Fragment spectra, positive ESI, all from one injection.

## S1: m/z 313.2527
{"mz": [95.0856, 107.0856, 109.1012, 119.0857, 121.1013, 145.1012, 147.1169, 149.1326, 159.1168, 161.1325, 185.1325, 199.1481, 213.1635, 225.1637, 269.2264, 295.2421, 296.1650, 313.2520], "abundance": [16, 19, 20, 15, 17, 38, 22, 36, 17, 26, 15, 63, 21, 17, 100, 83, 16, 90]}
Ion formula C22H33O+; adduct and structure open. Estimated probability 0.99. Retention 353 s.
Annotated peaks: m/z 95.0856 C7H11+; m/z 107.0856 C8H11+; m/z 109.1012 C8H13+; m/z 119.0857 C9H11+; m/z 121.1013 C9H13+; m/z 145.1012 C11H13+; m/z 147.1169 C11H15+; m/z 149.1326 C11H17+; m/z 159.1168 C12H15+; m/z 161.1325 C12H17+; m/z 185.1325 C14H17+; m/z 199.1481 C15H19+; m/z 213.1635 C16H21+; m/z 225.1637 C17H21+; m/z 269.2264 C20H29+; m/z 295.2421 C22H31+; m/z 313.2520 precursor

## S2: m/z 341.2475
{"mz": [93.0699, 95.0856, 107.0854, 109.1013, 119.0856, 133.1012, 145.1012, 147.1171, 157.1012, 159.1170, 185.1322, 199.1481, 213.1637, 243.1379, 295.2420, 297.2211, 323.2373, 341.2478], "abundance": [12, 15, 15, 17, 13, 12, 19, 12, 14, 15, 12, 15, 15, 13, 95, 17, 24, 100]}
Ion formula C23H33O2+; adduct and structure open. Estimated probability 0.99. Retention 353 s.
Annotated peaks: m/z 93.0699 C7H9+; m/z 95.0856 C7H11+; m/z 107.0854 C8H11+; m/z 109.1013 C8H13+; m/z 119.0856 C9H11+; m/z 133.1012 C10H13+; m/z 145.1012 C11H13+; m/z 147.1171 C11H15+; m/z 157.1012 C12H13+; m/z 159.1170 C12H15+; m/z 185.1322 C14H17+; m/z 199.1481 C15H19+; m/z 213.1637 C16H21+; m/z 243.1379 C16H19O2+; m/z 295.2420 C22H31+; m/z 297.2211 C21H29O+; m/z 323.2373 C23H31O+; m/z 341.2478 precursor

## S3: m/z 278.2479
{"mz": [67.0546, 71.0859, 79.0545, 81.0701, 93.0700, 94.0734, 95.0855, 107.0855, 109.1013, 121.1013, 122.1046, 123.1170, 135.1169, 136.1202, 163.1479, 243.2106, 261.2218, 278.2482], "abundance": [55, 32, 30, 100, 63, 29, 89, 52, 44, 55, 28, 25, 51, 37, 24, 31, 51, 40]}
Ion formula C18H32NO+; adduct and structure open. Estimated probability 0.98. Retention 356 s.
Annotated peaks: m/z 67.0546 C5H7+; m/z 71.0859 C5H11+; m/z 79.0545 C6H7+; m/z 81.0701 C6H9+; m/z 93.0700 C7H9+; m/z 95.0855 C7H11+; m/z 107.0855 C8H11+; m/z 109.1013 C8H13+; m/z 121.1013 C9H13+; m/z 123.1170 C9H15+; m/z 135.1169 C10H15+; m/z 163.1479 C12H19+; m/z 243.2106 C18H27+; m/z 261.2218 C18H29O+; m/z 278.2482 precursor

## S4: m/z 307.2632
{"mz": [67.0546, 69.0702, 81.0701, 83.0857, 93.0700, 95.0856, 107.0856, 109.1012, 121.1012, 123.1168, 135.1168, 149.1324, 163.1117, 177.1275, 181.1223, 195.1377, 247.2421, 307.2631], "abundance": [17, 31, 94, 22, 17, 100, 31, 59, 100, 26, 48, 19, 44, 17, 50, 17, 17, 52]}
C20H35O2+; most likely C20H34O2 as [M+H]+. No structure assigned. Estimated probability 0.79. Retention 356 s.
Annotated peaks: m/z 67.0546 C5H7+; m/z 69.0702 C5H9+; m/z 81.0701 C6H9+; m/z 83.0857 C6H11+; m/z 93.0700 C7H9+; m/z 95.0856 C7H11+; m/z 107.0856 C8H11+; m/z 109.1012 C8H13+; m/z 121.1012 C9H13+; m/z 123.1168 C9H15+; m/z 135.1168 C10H15+; m/z 149.1324 C11H17+; m/z 163.1117 C11H15O+; m/z 177.1275 C12H17O+; m/z 181.1223 C11H17O2+; m/z 195.1377 C12H19O2+; m/z 247.2421 C18H31+; m/z 307.2631 precursor

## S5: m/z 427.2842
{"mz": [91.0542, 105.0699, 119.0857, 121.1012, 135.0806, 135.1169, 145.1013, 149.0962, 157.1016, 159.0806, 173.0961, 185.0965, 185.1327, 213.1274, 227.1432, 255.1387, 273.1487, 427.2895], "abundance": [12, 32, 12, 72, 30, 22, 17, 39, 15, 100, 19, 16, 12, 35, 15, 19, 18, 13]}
Best ion formula, uncertain: C27H39O4+. Estimated probability 0.64. Retention 357 s.
Annotated peaks: m/z 91.0542 C7H7+; m/z 105.0699 C8H9+; m/z 119.0857 C9H11+; m/z 121.1012 C9H13+; m/z 135.0806 C9H11O+; m/z 135.1169 C10H15+; m/z 145.1013 C11H13+; m/z 149.0962 C10H13O+; m/z 157.1016 C12H13+; m/z 159.0806 C11H11O+; m/z 173.0961 C12H13O+; m/z 185.0965 C13H13O+; m/z 185.1327 C14H17+; m/z 213.1274 C15H17O+; m/z 227.1432 C16H19O+; m/z 255.1387 C17H19O2+; m/z 273.1487 C17H21O3+; m/z 427.2895 precursor

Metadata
Source given for the study: environmental samples
Instrument: Q Exactive
Preparation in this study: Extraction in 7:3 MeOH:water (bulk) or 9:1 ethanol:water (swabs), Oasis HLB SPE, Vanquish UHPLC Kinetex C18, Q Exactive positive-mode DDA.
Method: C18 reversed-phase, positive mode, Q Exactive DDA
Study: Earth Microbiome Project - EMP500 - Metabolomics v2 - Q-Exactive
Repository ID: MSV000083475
